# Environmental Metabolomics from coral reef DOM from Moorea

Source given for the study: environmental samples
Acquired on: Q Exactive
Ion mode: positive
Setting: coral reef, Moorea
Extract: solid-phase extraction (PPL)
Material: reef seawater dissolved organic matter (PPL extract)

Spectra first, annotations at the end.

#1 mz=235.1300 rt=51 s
**tall** 134.0813 [C5H12NO3+]
**medium** 116.0708 [C5H10NO2+] 185.0922 [C8H13N2O3+] 217.1193 [C9H17N2O4+] 235.1331
**short** 102.0551 [C4H8NO2+] 110.0715 127.0392 133.1011 144.0660 157.0080 161.0966 175.0186 189.0913 203.1033 [C8H15N2O4+] 217.0858
#2 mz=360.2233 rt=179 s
**tall** 87.0442 [C4H7O2+]
**medium** 131.0705 [C6H11O3+] 219.1231
**short** 89.0598 [C4H9O2+] 95.0492 113.0598 [C6H9O2+] 117.0912 133.0862 175.0966 [C8H15O4+] 201.1121 307.1750 [C14H27O7+]
#3 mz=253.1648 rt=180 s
**tall** 89.0598 [C4H9O2+] 133.0860
**medium** 151.0965 [C6H15O4+]
**short** 87.0442 107.0703 193.0860 195.1229
#4 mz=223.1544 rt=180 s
**tall** 89.0598 [C4H9O2+] 99.0805 [C6H11O+] 107.0704 [C4H11O3+]
**medium** 81.0701 [C6H9+] 87.0442 [C4H7O2+] 223.1539 [C10H23O5+ precursor]
**short** 79.0544 [C6H7+] 117.0548 117.0911 [C6H13O2+] 149.0963 175.1331 [C9H19O3+] 176.9807 187.1331 205.1435 [C10H21O4+]
#5 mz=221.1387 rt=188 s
**tall** 115.0755 [C6H11O2+]
**medium** 87.0443 [C4H7O2+] 89.0599 [C4H9O2+]
**short** 90.9768 131.0704 [C6H11O3+] 133.0862
#6 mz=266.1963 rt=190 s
**tall** 87.0442 [C4H7O2+] 115.0755 [C6H11O2+] 133.0861 203.1279 [C10H19O4+]
**medium** 89.0598 [C4H9O2+] 131.0704 [C6H11O3+] 221.1386 [C10H21O5+] 266.1957 [C12H28NO5+ precursor]
**short** 117.0909 185.1176
#7 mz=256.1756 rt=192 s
**tall** 87.0442 [C4H7O2+] 175.0967 [C8H15O4+]
**medium** 131.0704 [C6H11O3+]
**short** 89.0599 [C4H9O2+] 121.0861 [C5H13O3+] 133.0861 193.1073 [C8H17O5+] 207.1231 [C9H19O5+] 232.9285
#8 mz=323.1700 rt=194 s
**tall** 103.0391 [C4H7O3+]
**medium** 87.0442 [C4H7O2+] 89.0599 [C4H9O2+] 133.0861
**short** 103.0750 [C5H11O2+] 131.0705 [C6H11O3+] 147.0652 [C6H11O4+] 191.0914 [C8H15O5+] 259.1330 305.1397
#9 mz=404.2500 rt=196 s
**tall** 87.0442 [C4H7O2+]
**medium** 89.0598 [C4H9O2+] 113.0598 [C6H9O2+] 131.0704 [C6H11O3+] 133.0860 175.0967 [C8H15O4+]
**short** 95.0491 117.0912 157.0862 219.1234 351.2019 [C16H31O8+]
#10 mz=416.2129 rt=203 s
**tall** 89.0599 [C4H9O2+] 99.0442 [C5H7O2+] 115.0391 [C5H7O3+] 133.0859 143.0343 [C6H7O4+] 161.0447 [C6H9O5+] 187.0610 [C8H11O5+] 335.1702 [C15H27O8+]
**medium** 87.0441 [C4H7O2+] 159.0658 [C7H11O4+] 177.1122 210.1487 [C12H20NO2+] 231.0869 239.1505 247.1179 283.1747 [C12H27O7+] 363.1649 [C16H27O9+]
**short** 111.0444 117.0553 [C5H9O3+] 141.0542 [C7H9O3+] 177.0758 [C7H13O5+] 249.0962 275.1135 320.9715 337.2117 354.2393 371.2662 381.1737 399.1853 [C16H31O11+]
#11 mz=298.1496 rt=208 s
**tall** 117.0547 [C5H9O3+]
**medium** 103.0391 [C4H7O3+] 103.0755 [C5H11O2+] 131.0340 [C5H7O4+]
**short** 87.0441 [C4H7O2+] 89.0598 [C4H9O2+] 99.0442 [C5H7O2+] 115.0755 127.0756 [C7H11O2+] 131.0708 [C6H11O3+] 133.0861 143.0705 [C7H11O3+] 161.0811 [C7H13O4+] 163.0969 175.0971 219.1227 223.1180 [C9H19O6+] 235.1176 263.1496 281.1229 [C11H21O8+]
#12 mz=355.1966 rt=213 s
**tall** 99.0442 [C5H7O2+]
**medium** 89.0598 [C4H9O2+] 117.0548 [C5H9O3+] 161.0811 [C7H13O4+]
**short** 133.0861 195.1230 205.1075 [C9H17O5+]
#13 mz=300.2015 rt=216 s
**tall** 87.0443 [C4H7O2+] 89.0599 [C4H9O2+] 131.0705 [C6H11O3+]
**medium** 133.0861 175.0968 177.1125 251.1492 [C11H23O6+] 269.1597 [C11H25O7+]
**short** 103.0755 [C5H11O2+] 163.0966 [C7H15O4+] 165.1124 [C7H17O4+] 219.1231 [C10H19O5+] 237.1337
#14 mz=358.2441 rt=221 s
**tall** 89.0598 [C4H9O2+] 133.0860
**medium** 221.1387 239.1491 [C10H23O6+]
**short** 87.0442 [C4H7O2+] 131.0705 177.1123 305.1953
#15 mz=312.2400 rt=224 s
**tall** 81.0701 [C6H9+] 89.0598 [C4H9O2+] 99.0442 [C5H7O2+] 99.0805 [C6H11O+] 117.0547 [C5H9O3+] 143.1068 [C8H15O2+] 267.1803 [C12H27O6+]
**medium** 87.0442 [C4H7O2+] 107.0704 [C4H11O3+] 118.0581 161.1174 [C8H17O3+] 187.1330 249.1698 [C12H25O5+]
**short** 83.0857 [C6H11+] 90.0632 101.0598 [C5H9O2+] 103.0391 127.0754 [C7H11O2+] 131.1069 [C7H15O2+] 133.0860 134.0892 161.0812 [C7H13O4+] 175.0964 175.1328 179.0918 205.1442 233.1025 277.1281
#16 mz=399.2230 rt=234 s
**tall** 99.0442 [C5H7O2+]
**medium** 89.0599 [C4H9O2+] 133.0861 195.1230 [C8H19O5+]
**short** 117.0549 [C5H9O3+] 161.0812 205.1073 [C9H17O5+] 239.1493 249.1330
#17 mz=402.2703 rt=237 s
**tall** 89.0599 [C4H9O2+] 133.0861 177.1124
**medium** 87.0443 [C4H7O2+] 283.1752 [C12H27O7+]
**short** 131.0704 175.0967 265.1649
#18 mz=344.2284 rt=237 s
**tall** 87.0442 [C4H7O2+] 89.0598 [C4H9O2+] 133.0860
**medium** 103.0755 [C5H11O2+] 131.0704 [C6H11O3+] 175.0967 [C8H15O4+]
**short** 107.0703 [C4H11O3+] 119.0706 [C5H11O3+] 121.0860 [C5H13O3+] 147.1011 163.0963 177.1125 207.1231 209.1387 [C9H21O5+] 219.1231 221.1392 295.1747 [C13H27O7+] 313.1855 [C13H29O8+]

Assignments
1 (235.1300): Likely formula C9H18N2O5 ([M+H]+, ion C9H19N2O5+).
2 (360.2233): The ion is C14H34NO9+. This ion alone may not settle the call. (p = 0.96)
3 (253.1648): Likely formula C11H24O6 ([M+H]+, ion C11H25O6+).
Possible structures for C11H24O6 [M+H]+ (probability): OCCCOCCOCCOCCOCCO (in silico), p=0.06; CC(O)COCCOCCOCCOCCO, p=0.04; 2,5,8,11,14-Pentaoxahexadecan-16-ol, COCCOCCOCCOCCOCCO, p=0.03; not listed, p=0.87
4 (223.1544): Level 3: related to the [M+H]+ ion of 2,2'-(Oxydimethanediyl)bis(2-ethylpropane-1,3-diol), CCC(CO)(CO)COCC(CC)(CO)CO, with -C2H4 (-28.0313 Da). Formula C10H22O5, [M+H]+. The scaffold is a hypothesis.
5 (221.1387): The ion is C10H21O5+. Possibly an in-source product of 6.
6 (266.1963): The ion is C12H28NO5+.
7 (256.1756): Likely formula C10H22O6 ([M+NH4]+, ion C10H26NO6+). Likely class: Organooxygen compounds. (p = 0.97).
Possible structures for C10H22O6 [M+NH4]+ (probability): 2-[2-[2-(2,2-dimethoxyethoxy)ethoxy]ethoxy]ethanol, COC(COCCOCCOCCO)OC, p=0.46; pentaethylene glycol, OCCOCCOCCOCCOCCO, p=0.05; 2-[2-(2,2-dimethoxyethoxy)ethoxy]-1,1-dimethoxyethane, COC(COCCOCC(OC)OC)OC, p=0.05; not listed, p=0.44
8 (323.1700): The ion is C14H27O8+.
Possible structures for C14H26O8 [M+H]+ (probability): 1,4,7,10,13,16,19-heptaoxacyclohenicosan-2-one, O=C1COCCOCCOCCOCCOCCOCCO1, p=0.43; not listed, p=0.57
9 (404.2500): The ion is C16H38NO10+. This ion alone may not settle the call. (p = 0.91)
10 (416.2129): Likely formula C16H30O11 ([M+NH4]+, ion C16H34NO11+).
11 (298.1496): Likely formula C11H20O8 ([M+NH4]+, ion C11H24NO8+). (p = 0.97)
12 (355.1966): Likely formula C15H30O9 ([M+H]+, ion C15H31O9+). Likely class: Carboxylic acids and derivatives. (p = 0.99).
Possible structures for C15H30O9 [M+H]+ (probability): O=C(O)CCOCCOCCOCCOCCOCCOCCO, p=0.45; O=C(CCOCCOCCOCCO)OCCOCCOCCO (in silico), p=0.04; not listed, p=0.51
13 (300.2015): Likely formula C12H26O7 ([M+NH4]+, ion C12H30NO7+). (p = 0.98).
Possible structures for C12H26O7 [M+NH4]+ (probability): COC(COCCOCCOCCOCCO)OC, p=0.27; not listed, p=0.73
14 (358.2441): Likely formula C15H32O8 ([M+NH4]+, ion C15H36NO8+). (p = 0.98).
Possible structures for C15H32O8 [M+NH4]+ (probability): COCCOCCOCCOCCOCCOCCOCCO, p=0.30; OCCCOCCOCCOCCOCCOCCOCCO, p=0.19; CC(O)COCCOCCOCCOCCOCCOCCO, p=0.17; CC(CO)OCCOCCOCCOCCOCCOCCO (in silico), p=0.03; not listed, p=0.31
15 (312.2400): Likely formula C14H30O6 ([M+NH4]+, ion C14H34NO6+).
16 (399.2230): Likely formula C17H34O10 ([M+H]+, ion C17H35O10+). Likely class: Carboxylic acids and derivatives. (p = 0.95).
Possible structures for C17H34O10 [M+H]+ (probability): O=C(O)CCOCCOCCOCCOCCOCCOCCOCCO, p=0.12; O=C(CCOCCOCCOCCOCCO)OCCOCCOCCO (in silico), p=0.06; not listed, p=0.82
17 (402.2703): Likely formula C17H36O9 ([M+NH4]+, ion C17H40NO9+). (p = 0.98).
Possible structures for C17H36O9 [M+NH4]+ (probability): COCCOCCOCCOCCOCCOCCOCCOCCO, p=0.23; OCCOCCOCCOCCCOCCOCCOCCOCCO (in silico), p=0.06; OCCOCCOCCCOCCOCCOCCOCCOCCO (in silico), p=0.03; not listed, p=0.68
18 (344.2284): Likely formula C14H30O8 ([M+NH4]+, ion C14H34NO8+). Likely class: Organooxygen compounds. (p = 0.95).
Possible structures for C14H30O8 [M+NH4]+ (probability): heptaethylene glycol, OCCOCCOCCOCCOCCOCCOCCO, p=0.18; COC(COCCOCCOCCOCCOCCO)OC (in silico), p=0.10; not listed, p=0.72
